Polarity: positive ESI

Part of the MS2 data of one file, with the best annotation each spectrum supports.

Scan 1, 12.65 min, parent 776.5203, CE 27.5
strong (>30%): 184.073
medium (5-30%): 86.096 [C5H12N+] 95.085 [C7H11+] 81.070 [C6H9+] 67.054 [C5H7+] 604.537 91.054 [C7H7+] 93.070 [C7H9+] 185.077 79.054 [C6H7+]
Assignment: [M+H]+ of PC 36:7, C44H74NO8P (rule-based lipid annotation).

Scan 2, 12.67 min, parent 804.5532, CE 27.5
strong (>30%): 184.073
medium (5-30%): 86.096 [C5H12N+] 125.000 [C2H6O4P+]
weak (<5%): 60.081
Assignment: [M+H]+ of PC 38:7, C46H78NO8P (rule-based lipid annotation).

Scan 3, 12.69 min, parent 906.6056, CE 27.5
strong (>30%): 629.549 [C41H73O4+] 184.073
medium (5-30%): 95.085 [C7H11+] 81.070 [C6H9+] 71.085 [C5H11+] 93.070 [C7H9+] 630.551 67.054 [C5H7+] 79.054 [C6H7+] 109.101 [C8H13+]
Assignment: PI 38:3, C47H85O13P, [M+NH4]+; phosphatidylinositol by its class-specific fragments.

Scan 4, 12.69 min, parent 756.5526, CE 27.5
strong (>30%): 184.073
medium (5-30%): 86.096 [C5H12N+] 125.000 [C2H6O4P+]
weak (<5%): 60.081 185.077
Assignment: phosphatidylcholine; PC 34:3; C42H78NO8P; [M+H]+.

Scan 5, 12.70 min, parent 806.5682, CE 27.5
strong (>30%): 184.073
medium (5-30%): 86.096 [C5H12N+] 125.000 [C2H6O4P+]
weak (<5%): 60.081
Assignment: Fragments are those of a phosphatidylcholine. Mass fits PC 38:6, C46H80NO8P, as [M+H]+.
